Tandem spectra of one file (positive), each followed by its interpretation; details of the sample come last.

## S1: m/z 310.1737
59.9805	5
126.0917	10	C7H12NO+
136.0759	9	C8H10NO+
154.0823	8	C3H12N3O4+
197.0902	59	C7H14N2NaO3+
310.1745	100	C13H25N3NaO4+ precursor
Interpretation: Likely formula C13H25N3O4 ([M+Na]+, ion C13H25N3NaO4+). Retention 2.1 min.

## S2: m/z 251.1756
71.0860	9	C5H11+
82.1169	2
120.0809	9	C8H10N+
135.0916	23	C8H11N2+
158.9278	2
163.0870	32	C9H11N2O+ (loss of C5H12O)
181.0972	29	C9H13N2O2+ (loss of C5H10)
186.9228	2
232.9288	3
251.1757	100	C14H23N2O2+ precursor
Interpretation: Likely formula C14H22N2O2 ([M+H]+, ion C14H23N2O2+). Class: Benzene and substituted derivatives. Retention 2.2 min.

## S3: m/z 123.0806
55.0185	7	C3H3O+ (loss of C5H8)
55.0547	4	C4H7+ (loss of C4H4O)
56.9654	6
67.0547	23	C5H7+ (loss of C3H4O)
70.0128	7
79.0182	59	C5H3O+ (loss of C3H8)
79.0546	23	C6H7+ (loss of C2H4O)
81.0701	20	C6H9+ (loss of C2H2O)
88.0232	31
95.0493	24	C6H7O+ (loss of C2H4)
95.0859	33	C7H11+ (loss of CO)
97.0086	5
100.0245	20
105.0703	8	C8H9+ (loss of H2O)
123.0807	100	C8H11O+ precursor
Interpretation: Likely formula C8H10O ([M+H]+, ion C8H11O+). Retention 2.2 min.

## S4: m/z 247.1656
70.0659	6	C4H8N+
74.0604	57	C3H8NO+
84.0446	5	C4H6NO+
86.0967	68	C5H12N+
101.0712	5	C4H9N2O+
146.1178	100	C7H16NO2+
147.0918	7
187.1447	29	C9H19N2O2+ (loss of C2H4O2)
247.1670	9	C11H23N2O4+ precursor
Interpretation: Level 3: related to the [M+H]+ ion of Thr-Ile, CCC(C)C(NC(=O)C(N)C(C)O)C(=O)O, with +CH2 (+14.0157 Da). Formula C11H22N2O4, [M+H]+. The formula is firmer than the structure. Retention 2.2 min.

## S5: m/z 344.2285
72.0812	11
89.0599	100	C4H9O2+ (piece *CCOCCO)
133.0861	57	C6H13O3+ (piece *CCOCCOCCO)
177.1120	10	C8H17O4+ (piece *CCOCCOCCOCCO)
327.2011	19	C14H31O8+ (loss of NH3)
Interpretation: [M+NH4]+ of C14H30O8: heptaethylene glycol, OCCOCCOCCOCCOCCOCCOCCO. Class: Organooxygen compounds. Retention 2.2 min.
Possible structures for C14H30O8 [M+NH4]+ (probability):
heptaethylene glycol, OCCOCCOCCOCCOCCOCCOCCO 0.95
other 0.05

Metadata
Source: Rattus norvegicus
Instrument: Q Exactive
Preparation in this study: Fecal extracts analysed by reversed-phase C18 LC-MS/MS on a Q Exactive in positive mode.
Material: feces
Setting: normal light-dark cycle
Treatment: prebiotic diet
Title: ONR Primary - Rat - fecal
